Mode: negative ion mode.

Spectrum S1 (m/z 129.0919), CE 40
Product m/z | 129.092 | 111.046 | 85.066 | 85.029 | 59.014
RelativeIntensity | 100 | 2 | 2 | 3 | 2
label | precursor | - | C5H9O- (C2H4O lost) | C4H5O2- (C3H8 lost) | C2H3O2- (C5H10 lost)
Best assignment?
Ion C7H13O2-, likely [M-H]- of C7H14O2; structure open. Class: Fatty Acyls. (p = 0.98). It comes off at 2.1 min.
Chance of each structure for C7H14O2 [M-H]-: 3,4-dimethyl valeric acid, CC(C)C(C)CC(=O)O (0.12); CCCC(C)CC(=O)O (0.03); something else (0.85)

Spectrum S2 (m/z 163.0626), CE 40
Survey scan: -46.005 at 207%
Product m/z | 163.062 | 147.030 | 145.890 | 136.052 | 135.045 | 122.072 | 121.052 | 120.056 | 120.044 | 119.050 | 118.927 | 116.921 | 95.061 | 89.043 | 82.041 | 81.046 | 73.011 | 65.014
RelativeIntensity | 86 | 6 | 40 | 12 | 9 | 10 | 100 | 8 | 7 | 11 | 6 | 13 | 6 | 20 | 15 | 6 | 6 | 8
label | precursor | - | - | C6H6N3O- (HCN lost) | - | - | C5H5N4- (C2H2O lost) | C6H6N3- (HNCO lost) | - | - | - | - | C5H7N2- (C2N2O lost) | - | C3H4N3- (C4H3NO lost) | C4H5N2- (C3H2N2O lost) | - | C3HN2- (C4H6N2O lost)
Annotation?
Composition C7H7N4O-; not identified further. (p = 0.94). It comes off at 2.6 min.

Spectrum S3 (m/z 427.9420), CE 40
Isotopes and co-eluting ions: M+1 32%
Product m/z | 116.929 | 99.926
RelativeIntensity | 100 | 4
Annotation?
Unassigned. It comes off at 2.2 min.

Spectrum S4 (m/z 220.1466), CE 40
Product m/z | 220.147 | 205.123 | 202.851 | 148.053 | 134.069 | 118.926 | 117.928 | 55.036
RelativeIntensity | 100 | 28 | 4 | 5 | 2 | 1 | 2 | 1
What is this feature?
Unknown. It comes off at 2.5 min.

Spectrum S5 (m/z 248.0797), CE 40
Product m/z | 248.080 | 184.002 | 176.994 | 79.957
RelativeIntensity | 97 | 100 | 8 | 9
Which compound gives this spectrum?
Not annotated. It comes off at 2.5 min.

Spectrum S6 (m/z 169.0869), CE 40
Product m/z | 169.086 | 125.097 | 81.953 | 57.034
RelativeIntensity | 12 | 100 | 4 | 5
label | precursor | C8H13O- (CO2 lost) | - | C3H5O-
Annotation?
Ion C9H13O3-, likely [M-H]- of C9H14O3; structure open. (p = 0.95). It comes off at 2.4 min.
Chance of each structure for C9H14O3 [M-H]-: CC(=O)C1CC(C(=O)O)C1(C)C (0.07); 2,2-dimethyl-4-oxocyclohexane-1-carboxylic acid, CC1(C)CC(=O)CCC1C(=O)O (0.07); 3,3-dimethyl-4-oxocyclohexane-1-carboxylic acid, CC1(C)CC(C(=O)O)CCC1=O (0.05); 2,2-dimethyl-5-oxocyclohexane-1-carboxylic acid, CC1(C)CCC(=O)CC1C(=O)O (0.04); 1-methyl-2-oxabicyclo[2.2.2]octane-3-carboxylic acid, CC12CCC(CC1)C(C(=O)O)O2 (0.03); something else (0.74)

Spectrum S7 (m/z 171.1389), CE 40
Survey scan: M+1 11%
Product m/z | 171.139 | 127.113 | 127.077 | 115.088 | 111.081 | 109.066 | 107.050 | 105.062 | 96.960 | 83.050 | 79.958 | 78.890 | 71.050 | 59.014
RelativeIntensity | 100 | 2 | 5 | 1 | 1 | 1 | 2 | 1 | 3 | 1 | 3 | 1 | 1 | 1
label | precursor | C8H15O- (C2H4O lost) | C7H11O2- (C3H8 lost) | - | C7H11O- (C3H8O lost) | C7H9O- (C3H10O lost) | - | - | - | C5H7O- (C5H12O lost) | - | - | C4H7O- | C2H3O2-
Annotation?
Ion C10H19O2-, likely [M-H]- of C10H20O2; structure open. (p = 0.93). It comes off at 2.2 min.

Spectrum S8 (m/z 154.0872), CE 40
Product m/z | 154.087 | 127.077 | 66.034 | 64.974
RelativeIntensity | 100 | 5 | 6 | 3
label | precursor | C7H11O2- (HCN lost) | C4H4N- (C4H8O2 lost) | -
Best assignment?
Ion C8H12NO2-, likely [M-H]- of C8H13NO2; structure open. (p = 0.90). It comes off at 2.5 min.

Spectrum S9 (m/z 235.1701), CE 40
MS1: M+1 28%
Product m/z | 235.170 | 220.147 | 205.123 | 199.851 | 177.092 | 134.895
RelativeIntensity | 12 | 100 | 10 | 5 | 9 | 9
label | precursor | C14H20O2-• | C13H17O2- (C2H6 lost) | - | C11H13O2- (C4H10 lost) | -
What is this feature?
Ion C15H23O2-, likely [M-H]- of C15H24O2; structure open. Class: Phenols. (p = 0.98). It comes off at 2.5 min.
Chance of each structure for C15H24O2 [M-H]-: 2,6-di-tert-butyl-4-methoxyphenol, COc1cc(C(C)(C)C)c(O)c(C(C)(C)C)c1 (0.30); 2,5-Di-tert-butyl-4-methoxyphenol, COc1cc(C(C)(C)C)c(O)cc1C(C)(C)C (0.16); something else (0.54)

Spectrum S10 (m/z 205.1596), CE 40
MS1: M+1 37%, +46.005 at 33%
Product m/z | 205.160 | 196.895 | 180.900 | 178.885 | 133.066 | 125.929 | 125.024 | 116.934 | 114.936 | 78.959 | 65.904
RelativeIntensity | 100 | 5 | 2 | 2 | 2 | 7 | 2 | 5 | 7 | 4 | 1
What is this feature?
No confident match or formula. It comes off at 2.5 min.

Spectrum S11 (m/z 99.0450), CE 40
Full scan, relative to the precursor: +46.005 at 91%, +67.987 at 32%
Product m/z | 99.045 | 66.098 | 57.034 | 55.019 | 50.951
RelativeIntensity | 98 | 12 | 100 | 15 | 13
label | precursor | - | C3H5O- (C2H2O lost) | C3H3O- (C2H4O lost) | -
Annotation?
Ion C5H7O2-, likely [M-H]- of C5H8O2; structure open. (p = 0.93). It comes off at 2.0 min.
Chance of each structure for C5H8O2 [M-H]-: CCC(=O)C(C)=O (0.17); Acetylacetone, CC(=O)CC(C)=O (0.06); Gamma-Valerolactone, CC1CCC(=O)O1 (0.04); something else (0.73)

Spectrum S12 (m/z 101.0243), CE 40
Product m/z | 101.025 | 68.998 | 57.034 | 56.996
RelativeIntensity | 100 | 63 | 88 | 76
label | precursor | C3HO2- (CH4O lost) | C3H5O- (CO2 lost) | -
What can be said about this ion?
Composition C4H5O3-; not identified further. (p = 0.99). It comes off at 2.0 min.

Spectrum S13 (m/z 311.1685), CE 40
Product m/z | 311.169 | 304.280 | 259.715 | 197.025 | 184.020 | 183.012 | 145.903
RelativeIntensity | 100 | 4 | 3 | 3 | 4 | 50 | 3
label | precursor | - | - | - | - | C8H7O3S- | -
Annotation?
Ion C17H27O3S-, likely [M-H]- of C17H28O3S; structure open. Class: Benzene and substituted derivatives. (p = 0.98). It comes off at 2.4 min.
Chance of each structure for C17H28O3S [M-H]-: 4-undecan-3-ylbenzenesulfonic acid, CCCCCCCCC(CC)c1ccc(S(=O)(=O)O)cc1 (0.13); 4-undecan-6-ylbenzenesulfonic acid, CCCCCC(CCCCC)c1ccc(S(=O)(=O)O)cc1 (0.11); C11-LAS, CCCCCCC(CCCC)c1ccc(S(=O)(=O)O)cc1 (0.07); 4-undecan-2-ylbenzenesulfonic acid, CCCCCCCCCC(C)c1ccc(S(=O)(=O)O)cc1 (0.07); something else (0.62)

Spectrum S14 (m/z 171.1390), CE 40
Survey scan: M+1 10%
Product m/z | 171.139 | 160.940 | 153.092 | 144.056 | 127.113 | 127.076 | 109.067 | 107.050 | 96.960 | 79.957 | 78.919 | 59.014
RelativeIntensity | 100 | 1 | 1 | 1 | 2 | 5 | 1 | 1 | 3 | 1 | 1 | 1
label | precursor | - | - | - | C8H15O- (C2H4O lost) | C7H11O2- (C3H8 lost) | C7H9O- (C3H10O lost) | - | - | - | - | C2H3O2-
What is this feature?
Ion C10H19O2-, likely [M-H]- of C10H20O2; structure open. (p = 0.95). It comes off at 2.3 min.

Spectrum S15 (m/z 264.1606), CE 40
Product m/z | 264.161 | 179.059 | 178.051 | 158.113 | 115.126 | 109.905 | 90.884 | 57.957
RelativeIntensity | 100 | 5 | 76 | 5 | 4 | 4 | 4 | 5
label | precursor | - | C9H8NO3- (C6H14 lost) | - | - | - | - | -
Identity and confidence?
Ion C15H22NO3-, likely [M-H]- of C15H23NO3; structure open. (p = 0.96). It comes off at 2.2 min.

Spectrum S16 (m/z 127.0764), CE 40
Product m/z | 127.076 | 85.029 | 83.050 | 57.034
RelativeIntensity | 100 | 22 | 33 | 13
label | precursor | C4H5O2- (C3H6 lost) | C5H7O- (C2H4O lost) | C3H5O- (C4H6O lost)
Best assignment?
Ion C7H11O2-, likely [M-H]- of C7H12O2; structure open. (p = 0.92). It comes off at 2.2 min.
Chance of each structure for C7H12O2 [M-H]-: 2-heptenoic acid, CCCCC=CC(=O)O (0.07); Cyclohexanecarboxylic acid, O=C(O)C1CCCCC1 (0.07); 2,3-heptanedione, CCCCC(=O)C(C)=O (0.03); something else (0.83)

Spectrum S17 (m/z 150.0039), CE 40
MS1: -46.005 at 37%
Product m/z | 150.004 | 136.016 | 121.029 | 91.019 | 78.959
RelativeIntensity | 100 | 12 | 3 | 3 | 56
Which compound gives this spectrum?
No annotation. It comes off at 2.0 min.

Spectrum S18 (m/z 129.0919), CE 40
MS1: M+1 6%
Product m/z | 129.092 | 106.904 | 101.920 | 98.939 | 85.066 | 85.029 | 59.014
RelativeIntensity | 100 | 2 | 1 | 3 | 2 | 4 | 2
label | precursor | - | - | - | C5H9O- (C2H4O lost) | C4H5O2- (C3H8 lost) | C2H3O2- (C5H10 lost)
Best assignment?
Ion C7H13O2-, likely [M-H]- of C7H14O2; structure open. (p = 0.96). It comes off at 2.5 min.

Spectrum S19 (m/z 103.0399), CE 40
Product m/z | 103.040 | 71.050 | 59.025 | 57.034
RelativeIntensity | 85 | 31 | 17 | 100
label | precursor | - | - | C3H5O- (CH2O2 lost)
Annotation?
Composition C4H7O3-; not identified further. (p = 1.00). It comes off at 2.4 min.

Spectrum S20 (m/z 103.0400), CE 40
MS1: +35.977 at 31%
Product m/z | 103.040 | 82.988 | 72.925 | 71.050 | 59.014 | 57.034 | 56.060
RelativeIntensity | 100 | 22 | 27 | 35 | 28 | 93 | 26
label | precursor | - | - | - | C2H3O2- (C2H4O lost) | C3H5O- (CH2O2 lost) | -
Annotation?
Composition C4H7O3-; not identified further. (p = 1.00). It comes off at 2.2 min.

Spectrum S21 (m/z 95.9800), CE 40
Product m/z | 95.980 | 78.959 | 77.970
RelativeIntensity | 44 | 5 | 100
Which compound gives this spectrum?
Unknown. It comes off at 2.1 min.

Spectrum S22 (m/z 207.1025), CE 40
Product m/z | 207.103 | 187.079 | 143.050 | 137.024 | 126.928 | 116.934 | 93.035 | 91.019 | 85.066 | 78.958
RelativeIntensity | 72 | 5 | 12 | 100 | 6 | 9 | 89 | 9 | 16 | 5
label | precursor | - | C10H7O- (C2H8O2 lost) | C7H5O3- (C5H10 lost) | - | - | C6H5O- | - | C5H9O- | -
Best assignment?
Ion C12H15O3-, likely [M-H]- of C12H16O3; structure open. Class: Benzene and substituted derivatives. (p = 1.00). It comes off at 2.4 min.
Chance of each structure for C12H16O3 [M-H]-: Isoamyl salicylate, CC(C)CCOC(=O)c1ccccc1O (0.32); Amyl salicylate, CCCCCOC(=O)c1ccccc1O (0.21); 2-methylbutyl 2-hydroxybenzoate, CCC(C)COC(=O)c1ccccc1O (0.04); something else (0.43)

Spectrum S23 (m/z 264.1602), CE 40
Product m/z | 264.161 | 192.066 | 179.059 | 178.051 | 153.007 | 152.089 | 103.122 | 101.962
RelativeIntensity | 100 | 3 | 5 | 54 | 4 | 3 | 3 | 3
label | precursor | C10H10NO3- (C5H12 lost) | - | C9H8NO3- (C6H14 lost) | - | - | - | -
Identity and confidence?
Ion C15H22NO3-, likely [M-H]- of C15H23NO3; structure open. (p = 0.98). It comes off at 2.4 min.

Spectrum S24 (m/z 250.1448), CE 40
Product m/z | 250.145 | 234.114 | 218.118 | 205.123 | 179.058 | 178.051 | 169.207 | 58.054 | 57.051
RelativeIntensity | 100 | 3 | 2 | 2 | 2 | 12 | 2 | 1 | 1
label | precursor | C13H16NO3- (CH4 lost) | C13H16NO2- (CH4O lost) | C13H17O2- (CH3NO lost) | C9H9NO3-• | C9H8NO3- (C5H12 lost) | - | - | -
Annotation?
Ion C14H20NO3-, likely [M-H]- of C14H21NO3; structure open. (p = 0.92). It comes off at 2.4 min.

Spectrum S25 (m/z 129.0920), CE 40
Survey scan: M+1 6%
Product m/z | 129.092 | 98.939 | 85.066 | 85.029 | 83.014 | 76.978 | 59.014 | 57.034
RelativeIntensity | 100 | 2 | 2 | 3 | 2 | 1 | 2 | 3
label | precursor | - | C5H9O- (C2H4O lost) | C4H5O2- (C3H8 lost) | - | - | C2H3O2- (C5H10 lost) | C3H5O- (C4H8O lost)
Identity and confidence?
Ion C7H13O2-, likely [M-H]- of C7H14O2; structure open. (p = 0.95). It comes off at 2.3 min.
Chance of each structure for C7H14O2 [M-H]-: 2,2-Dimethylpentanoic acid, CCCC(C)(C)C(=O)O (0.16); 2-Ethyl-2-methylbutanoic acid, CCC(C)(CC)C(=O)O (0.09); 3,4-dimethyl valeric acid, CC(C)C(C)CC(=O)O (0.07); CCCC(C)CC(=O)O (0.05); 2,2,3-trimethylbutanoic acid, CC(C)C(C)(C)C(=O)O (0.05); something else (0.58)

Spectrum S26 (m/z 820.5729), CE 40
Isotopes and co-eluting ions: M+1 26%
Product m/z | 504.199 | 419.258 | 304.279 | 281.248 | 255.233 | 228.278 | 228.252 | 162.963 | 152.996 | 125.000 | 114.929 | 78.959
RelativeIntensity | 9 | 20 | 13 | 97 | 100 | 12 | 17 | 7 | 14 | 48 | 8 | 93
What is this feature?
No annotation. It comes off at 2.5 min.

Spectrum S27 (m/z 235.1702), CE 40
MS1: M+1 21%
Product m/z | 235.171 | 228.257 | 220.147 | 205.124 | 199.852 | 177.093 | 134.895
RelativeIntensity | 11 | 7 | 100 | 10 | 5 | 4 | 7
label | precursor | - | C14H20O2-• | C13H17O2- (C2H6 lost) | - | C11H13O2- (C4H10 lost) | -
Annotation?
Ion C15H23O2-, likely [M-H]- of C15H24O2; structure open. Class: Phenols. (p = 0.97). It comes off at 2.3 min.
Chance of each structure for C15H24O2 [M-H]-: 2,6-di-tert-butyl-4-methoxyphenol, COc1cc(C(C)(C)C)c(O)c(C(C)(C)C)c1 (0.30); 2,5-Di-tert-butyl-4-methoxyphenol, COc1cc(C(C)(C)C)c(O)cc1C(C)(C)C (0.16); something else (0.54)

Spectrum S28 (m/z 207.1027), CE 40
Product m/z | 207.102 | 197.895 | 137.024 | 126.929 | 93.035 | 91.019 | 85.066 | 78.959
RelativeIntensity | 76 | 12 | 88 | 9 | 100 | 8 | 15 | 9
label | precursor | - | C7H5O3- (C5H10 lost) | - | C6H5O- | - | C5H9O- | -
Identity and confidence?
Ion C12H15O3-, likely [M-H]- of C12H16O3; structure open. Class: Benzene and substituted derivatives. (p = 1.00). It comes off at 2.1 min.
Chance of each structure for C12H16O3 [M-H]-: Isoamyl salicylate, CC(C)CCOC(=O)c1ccccc1O (0.32); Amyl salicylate, CCCCCOC(=O)c1ccccc1O (0.21); 2-methylbutyl 2-hydroxybenzoate, CCC(C)COC(=O)c1ccccc1O (0.04); something else (0.43)

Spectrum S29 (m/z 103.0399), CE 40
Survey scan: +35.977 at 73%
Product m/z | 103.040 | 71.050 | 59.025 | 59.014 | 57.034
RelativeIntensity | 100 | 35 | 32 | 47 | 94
label | precursor | - | - | C2H3O2- (C2H4O lost) | C3H5O- (CH2O2 lost)
Best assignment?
Composition C4H7O3-; not identified further. (p = 1.00). It comes off at 2.0 min.

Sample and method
Instrument: Thermo Q Exactive HF-X Orbitrap
Sample metadata: run type: pooled QC; method: data-dependent MS/MS, negative mode; material: Brain; chromatography: HILIC; SeQuant ZIC- pHILIC (150 x 2.1mm,5um)
Title: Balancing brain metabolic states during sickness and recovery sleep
